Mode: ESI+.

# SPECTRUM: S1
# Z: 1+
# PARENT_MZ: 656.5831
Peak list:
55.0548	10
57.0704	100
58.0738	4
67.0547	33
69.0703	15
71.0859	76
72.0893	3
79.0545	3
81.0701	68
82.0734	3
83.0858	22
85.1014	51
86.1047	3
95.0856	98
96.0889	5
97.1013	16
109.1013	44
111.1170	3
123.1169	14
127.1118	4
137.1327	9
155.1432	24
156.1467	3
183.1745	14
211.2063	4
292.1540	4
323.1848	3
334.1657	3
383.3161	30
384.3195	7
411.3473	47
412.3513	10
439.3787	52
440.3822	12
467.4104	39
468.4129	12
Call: [M+NH4]+ of TG 36:0, C39H74O6 (rule-based lipid annotation). Observed at 6.3 min.
Assigned peaks: m/z 467.4104 C29H55O4+; m/z 439.3787 C27H51O4+; m/z 411.3473 C25H47O4+; m/z 383.3161 C23H43O4+; m/z 183.1745 C12H23O+; m/z 155.1432 C10H19O+; m/z 137.1327 C10H17+; m/z 127.1118 C8H15O+; m/z 123.1169 C9H15+; m/z 109.1013 C8H13+; m/z 97.1013 C7H13+; m/z 95.0856 C7H11+; m/z 85.1014 C6H13+; m/z 83.0858 C6H11+; m/z 81.0701 C6H9+; m/z 71.0859 C5H11+; m/z 69.0703 C5H9+; m/z 67.0547 C5H7+; m/z 57.0704 C4H9+; m/z 55.0548 C4H7+

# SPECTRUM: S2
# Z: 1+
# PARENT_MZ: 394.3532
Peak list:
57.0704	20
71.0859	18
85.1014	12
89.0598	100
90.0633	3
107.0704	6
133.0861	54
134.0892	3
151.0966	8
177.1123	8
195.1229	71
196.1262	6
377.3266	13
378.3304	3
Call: Ion C21H48NO5+, likely [M+NH4]+ of C21H44O5; structure open. Class: Organooxygen compounds. Observed at 6.2 min.
Assigned peaks: m/z 377.3266 C21H45O5+; m/z 195.1229 C8H19O5+; m/z 151.0966 C6H15O4+; m/z 107.0704 C4H11O3+; m/z 85.1014 C6H13+; m/z 71.0859 C5H11+; m/z 57.0704 C4H9+
Candidates for C21H44O5 [M+NH4]+, with the chance of each: 0.30 2-[2-[2-(2-tridecoxyethoxy)ethoxy]ethoxy]ethanol, CCCCCCCCCCCCCOCCOCCOCCOCCO; 0.05 2-[2-[2-[2-(11-methyldodecoxy)ethoxy]ethoxy]ethoxy]ethanol, CC(C)CCCCCCCCCCOCCOCCOCCOCCO; 0.65 other

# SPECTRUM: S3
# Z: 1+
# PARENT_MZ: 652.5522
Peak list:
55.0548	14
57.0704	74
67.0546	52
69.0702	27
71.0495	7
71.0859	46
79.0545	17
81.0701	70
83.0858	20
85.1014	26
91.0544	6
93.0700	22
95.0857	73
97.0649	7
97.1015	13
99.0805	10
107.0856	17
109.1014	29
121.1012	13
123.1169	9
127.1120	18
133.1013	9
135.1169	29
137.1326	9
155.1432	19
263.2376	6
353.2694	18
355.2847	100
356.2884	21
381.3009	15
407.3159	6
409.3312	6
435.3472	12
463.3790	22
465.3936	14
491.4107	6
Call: [M+NH4]+ of TG 36:2, C39H70O6 (rule-based lipid annotation). Observed at 6.2 min.
Assigned peaks: m/z 491.4107 C31H55O4+; m/z 465.3936 C29H53O4+; m/z 463.3790 C29H51O4+; m/z 435.3472 C27H47O4+; m/z 409.3312 C25H45O4+; m/z 407.3159 C25H43O4+; m/z 381.3009 C23H41O4+; m/z 355.2847 C21H39O4+; m/z 353.2694 C21H37O4+; m/z 263.2376 C18H31O+; m/z 155.1432 C10H19O+; m/z 137.1326 C10H17+; m/z 135.1169 C10H15+; m/z 133.1013 C10H13+; m/z 127.1120 C8H15O+; m/z 123.1169 C9H15+; m/z 121.1012 C9H13+; m/z 109.1014 C8H13+; m/z 107.0856 C8H11+; m/z 99.0805 C6H11O+; m/z 97.1015 C7H13+; m/z 97.0649 C6H9O+; m/z 95.0857 C7H11+; m/z 93.0700 C7H9+; m/z 91.0544 C7H7+; m/z 85.1014 C6H13+; m/z 83.0858 C6H11+; m/z 81.0701 C6H9+; m/z 79.0545 C6H7+; m/z 71.0859 C5H11+; m/z 71.0495 C4H7O+; m/z 69.0702 C5H9+; m/z 67.0546 C5H7+; m/z 57.0704 C4H9+; m/z 55.0548 C4H7+

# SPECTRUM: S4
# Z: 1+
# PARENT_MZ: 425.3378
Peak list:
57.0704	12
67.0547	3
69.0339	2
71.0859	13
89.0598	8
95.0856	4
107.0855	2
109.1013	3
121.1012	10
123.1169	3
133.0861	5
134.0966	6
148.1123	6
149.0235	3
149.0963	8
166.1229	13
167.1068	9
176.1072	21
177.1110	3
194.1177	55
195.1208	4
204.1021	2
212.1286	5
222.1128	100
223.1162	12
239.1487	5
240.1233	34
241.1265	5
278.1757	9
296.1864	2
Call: Ion C24H45N2O4+, likely [M+NH4]+ of C24H41NO4; structure open. Observed at 6.3 min.
Assigned peaks: m/z 240.1233 C12H18NO4+; m/z 222.1128 C12H16NO3+; m/z 212.1286 C11H18NO3+; m/z 194.1177 C11H16NO2+; m/z 176.1072 C11H14NO+; m/z 167.1068 C10H15O2+; m/z 166.1229 C10H16NO+; m/z 149.0963 C10H13O+; m/z 148.1123 C10H14N+; m/z 134.0966 C9H12N+; m/z 121.1012 C9H13+; m/z 71.0859 C5H11+; m/z 57.0704 C4H9+

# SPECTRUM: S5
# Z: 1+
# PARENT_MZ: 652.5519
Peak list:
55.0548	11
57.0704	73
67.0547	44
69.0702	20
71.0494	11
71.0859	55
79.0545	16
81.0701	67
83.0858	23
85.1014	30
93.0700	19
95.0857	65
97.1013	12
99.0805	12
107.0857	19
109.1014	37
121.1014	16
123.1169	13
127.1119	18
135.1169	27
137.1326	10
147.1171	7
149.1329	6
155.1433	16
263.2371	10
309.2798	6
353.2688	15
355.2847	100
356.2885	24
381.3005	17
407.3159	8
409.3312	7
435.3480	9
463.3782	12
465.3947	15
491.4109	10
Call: Ion C39H74NO6+, likely [M+NH4]+ of C39H70O6; structure open. Class: Glycerolipids. Observed at 6.4 min.
Assigned peaks: m/z 491.4109 C31H55O4+; m/z 465.3947 C29H53O4+; m/z 463.3782 C29H51O4+; m/z 435.3480 C27H47O4+; m/z 409.3312 C25H45O4+; m/z 407.3159 C25H43O4+; m/z 381.3005 C23H41O4+; m/z 355.2847 C21H39O4+; m/z 353.2688 C21H37O4+; m/z 309.2798 C20H37O2+; m/z 263.2371 C18H31O+; m/z 155.1433 C10H19O+; m/z 149.1329 C11H17+; m/z 147.1171 C11H15+; m/z 137.1326 C10H17+; m/z 135.1169 C10H15+; m/z 127.1119 C8H15O+; m/z 123.1169 C9H15+; m/z 121.1014 C9H13+; m/z 109.1014 C8H13+; m/z 107.0857 C8H11+; m/z 99.0805 C6H11O+; m/z 97.1013 C7H13+; m/z 95.0857 C7H11+; m/z 93.0700 C7H9+; m/z 85.1014 C6H13+; m/z 83.0858 C6H11+; m/z 81.0701 C6H9+; m/z 79.0545 C6H7+; m/z 71.0859 C5H11+; m/z 71.0494 C4H7O+; m/z 69.0702 C5H9+; m/z 67.0547 C5H7+; m/z 57.0704 C4H9+; m/z 55.0548 C4H7+

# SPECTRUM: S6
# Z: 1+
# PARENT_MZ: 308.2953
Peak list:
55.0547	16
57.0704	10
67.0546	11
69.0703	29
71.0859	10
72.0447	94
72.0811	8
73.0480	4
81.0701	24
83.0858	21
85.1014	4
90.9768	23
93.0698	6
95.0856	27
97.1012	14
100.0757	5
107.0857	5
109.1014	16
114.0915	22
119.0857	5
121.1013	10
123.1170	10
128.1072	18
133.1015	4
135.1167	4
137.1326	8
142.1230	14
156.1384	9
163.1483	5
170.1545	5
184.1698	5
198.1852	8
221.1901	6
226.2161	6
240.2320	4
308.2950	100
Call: Ion formula C20H38NO+; adduct and structure open. Observed at 6.4 min.
Assigned peaks: m/z 308.2950 C20H38NO+ precursor; m/z 240.2320 C15H30NO+; m/z 226.2161 C14H28NO+; m/z 221.1901 C15H25O+; m/z 198.1852 C12H24NO+; m/z 184.1698 C11H22NO+; m/z 170.1545 C10H20NO+; m/z 163.1483 C12H19+; m/z 156.1384 C9H18NO+; m/z 142.1230 C8H16NO+; m/z 137.1326 C10H17+; m/z 135.1167 C10H15+; m/z 133.1015 C10H13+; m/z 128.1072 C7H14NO+; m/z 123.1170 C9H15+; m/z 121.1013 C9H13+; m/z 119.0857 C9H11+; m/z 114.0915 C6H12NO+; m/z 109.1014 C8H13+; m/z 107.0857 C8H11+; m/z 100.0757 C5H10NO+; m/z 97.1012 C7H13+; m/z 95.0856 C7H11+; m/z 93.0698 C7H9+; m/z 83.0858 C6H11+; m/z 81.0701 C6H9+; m/z 72.0811 C4H10N+; m/z 72.0447 C3H6NO+; m/z 71.0859 C5H11+; m/z 69.0703 C5H9+; m/z 67.0546 C5H7+; m/z 57.0704 C4H9+; m/z 55.0547 C4H7+

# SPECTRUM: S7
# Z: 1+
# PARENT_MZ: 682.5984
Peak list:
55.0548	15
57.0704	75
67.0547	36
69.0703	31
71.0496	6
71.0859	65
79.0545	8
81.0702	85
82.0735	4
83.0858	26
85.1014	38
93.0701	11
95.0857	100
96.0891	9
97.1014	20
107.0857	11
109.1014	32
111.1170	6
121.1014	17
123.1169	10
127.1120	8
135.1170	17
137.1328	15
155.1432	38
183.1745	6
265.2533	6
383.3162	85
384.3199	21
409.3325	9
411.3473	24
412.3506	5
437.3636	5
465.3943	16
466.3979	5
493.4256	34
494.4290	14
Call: Lipid: TG 38:1 (C41H76O6, [M+NH4]+). Observed at 6.4 min.
Assigned peaks: m/z 493.4256 C31H57O4+; m/z 465.3943 C29H53O4+; m/z 437.3636 C27H49O4+; m/z 411.3473 C25H47O4+; m/z 409.3325 C25H45O4+; m/z 383.3162 C23H43O4+; m/z 265.2533 C18H33O+; m/z 183.1745 C12H23O+; m/z 155.1432 C10H19O+; m/z 137.1328 C10H17+; m/z 135.1170 C10H15+; m/z 127.1120 C8H15O+; m/z 123.1169 C9H15+; m/z 121.1014 C9H13+; m/z 111.1170 C8H15+; m/z 109.1014 C8H13+; m/z 107.0857 C8H11+; m/z 97.1014 C7H13+; m/z 95.0857 C7H11+; m/z 93.0701 C7H9+; m/z 85.1014 C6H13+; m/z 83.0858 C6H11+; m/z 81.0702 C6H9+; m/z 79.0545 C6H7+; m/z 71.0859 C5H11+; m/z 71.0496 C4H7O+; m/z 69.0703 C5H9+; m/z 67.0547 C5H7+; m/z 57.0704 C4H9+; m/z 55.0548 C4H7+

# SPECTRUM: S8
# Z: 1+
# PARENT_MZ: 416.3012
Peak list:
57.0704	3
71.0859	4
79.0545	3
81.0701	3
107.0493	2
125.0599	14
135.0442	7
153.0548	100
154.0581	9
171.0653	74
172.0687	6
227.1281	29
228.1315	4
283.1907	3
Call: Ion formula C22H42NO6+; adduct and structure open. Class: Carboxylic acids and derivatives. Observed at 6.4 min.
Assigned peaks: m/z 227.1281 C12H19O4+; m/z 171.0653 C8H11O4+; m/z 153.0548 C8H9O3+; m/z 135.0442 C8H7O2+; m/z 125.0599 C7H9O2+; m/z 71.0859 C5H11+

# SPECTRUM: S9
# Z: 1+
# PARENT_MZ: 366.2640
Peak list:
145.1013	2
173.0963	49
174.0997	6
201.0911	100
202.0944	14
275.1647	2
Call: Ion C21H36NO4+, likely [M+NH4]+ of C21H32O4; structure open. Observed at 6.3 min.
Assigned peaks: m/z 201.0911 C13H13O2+; m/z 173.0963 C12H13O+

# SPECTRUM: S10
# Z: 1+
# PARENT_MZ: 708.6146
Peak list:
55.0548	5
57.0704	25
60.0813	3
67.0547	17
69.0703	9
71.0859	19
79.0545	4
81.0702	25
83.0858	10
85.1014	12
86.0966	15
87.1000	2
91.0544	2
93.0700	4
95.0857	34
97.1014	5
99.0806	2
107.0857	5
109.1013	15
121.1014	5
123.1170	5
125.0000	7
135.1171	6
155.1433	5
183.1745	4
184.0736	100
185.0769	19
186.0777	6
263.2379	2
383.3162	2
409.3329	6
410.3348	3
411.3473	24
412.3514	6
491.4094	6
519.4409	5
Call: Formula only (level 4): ion C43H82NO6+; adduct uncertain. Observed at 6.4 min.
Assigned peaks: m/z 519.4409 C33H59O4+; m/z 491.4094 C31H55O4+; m/z 411.3473 C25H47O4+; m/z 409.3329 C25H45O4+; m/z 184.0736 C9H12O4+•; m/z 155.1433 C10H19O+; m/z 135.1171 C10H15+; m/z 123.1170 C9H15+; m/z 121.1014 C9H13+; m/z 109.1013 C8H13+; m/z 107.0857 C8H11+; m/z 97.1014 C7H13+; m/z 95.0857 C7H11+; m/z 93.0700 C7H9+; m/z 85.1014 C6H13+; m/z 83.0858 C6H11+; m/z 81.0702 C6H9+; m/z 79.0545 C6H7+; m/z 71.0859 C5H11+; m/z 69.0703 C5H9+; m/z 67.0547 C5H7+; m/z 57.0704 C4H9+; m/z 55.0548 C4H7+

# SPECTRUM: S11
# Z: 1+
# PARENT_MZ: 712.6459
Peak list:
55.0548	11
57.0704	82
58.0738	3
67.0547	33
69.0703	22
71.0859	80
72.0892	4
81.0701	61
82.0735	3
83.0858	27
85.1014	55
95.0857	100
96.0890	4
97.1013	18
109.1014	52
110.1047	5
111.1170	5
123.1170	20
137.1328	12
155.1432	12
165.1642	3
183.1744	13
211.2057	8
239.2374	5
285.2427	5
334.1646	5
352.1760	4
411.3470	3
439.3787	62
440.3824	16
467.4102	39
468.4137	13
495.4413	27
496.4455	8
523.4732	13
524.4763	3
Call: Lipid: TG 40:0 (C43H82O6, [M+NH4]+). Observed at 6.5 min.
Assigned peaks: m/z 523.4732 C33H63O4+; m/z 495.4413 C31H59O4+; m/z 467.4102 C29H55O4+; m/z 439.3787 C27H51O4+; m/z 285.2427 C17H33O3+; m/z 239.2374 C16H31O+; m/z 211.2057 C14H27O+; m/z 183.1744 C12H23O+; m/z 155.1432 C10H19O+; m/z 137.1328 C10H17+; m/z 123.1170 C9H15+; m/z 111.1170 C8H15+; m/z 109.1014 C8H13+; m/z 97.1013 C7H13+; m/z 95.0857 C7H11+; m/z 85.1014 C6H13+; m/z 83.0858 C6H11+; m/z 81.0701 C6H9+; m/z 71.0859 C5H11+; m/z 69.0703 C5H9+; m/z 67.0547 C5H7+; m/z 57.0704 C4H9+; m/z 55.0548 C4H7+

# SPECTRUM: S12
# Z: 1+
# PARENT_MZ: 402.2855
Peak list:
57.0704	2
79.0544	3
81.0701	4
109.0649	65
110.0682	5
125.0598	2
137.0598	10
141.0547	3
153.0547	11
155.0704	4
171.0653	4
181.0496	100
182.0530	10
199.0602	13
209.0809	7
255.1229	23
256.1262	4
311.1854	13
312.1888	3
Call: Ion C21H40NO6+, likely [M+NH4]+ of C21H36O6; structure open. Observed at 6.3 min.
Assigned peaks: m/z 209.0809 C11H13O4+; m/z 199.0602 C9H11O5+; m/z 181.0496 C9H9O4+; m/z 171.0653 C8H11O4+; m/z 153.0547 C8H9O3+; m/z 137.0598 C8H9O2+; m/z 109.0649 C7H9O+; m/z 81.0701 C6H9+
Candidates for C21H36O6 [M+NH4]+, with the chance of each: 0.22 tributyl cyclohexane-1,2,4-tricarboxylate, CCCCOC(=O)C1CCC(C(=O)OCCCC)C(C(=O)OCCCC)C1; 0.13 tributyl cyclohexane-1,2,3-tricarboxylate, CCCCOC(=O)C1CCCC(C(=O)OCCCC)C1C(=O)OCCCC; 0.11 tributyl cyclohexane-1,3,5-tricarboxylate, CCCCOC(=O)C1CC(C(=O)OCCCC)CC(C(=O)OCCCC)C1; 0.09 tris(2-methylpropyl) cyclohexane-1,2,3-tricarboxylate, CC(C)COC(=O)C1CCCC(C(=O)OCC(C)C)C1C(=O)OCC(C)C; 0.07 tris(2-methylpropyl) cyclohexane-1,3,5-tricarboxylate, CC(C)COC(=O)C1CC(C(=O)OCC(C)C)CC(C(=O)OCC(C)C)C1; 0.38 other

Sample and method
Sample origin: Mus musculus
Mass spectrometer: Q Exactive
This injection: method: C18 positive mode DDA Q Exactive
Title: Maternal Infant Mouse Antibiotics
Accession: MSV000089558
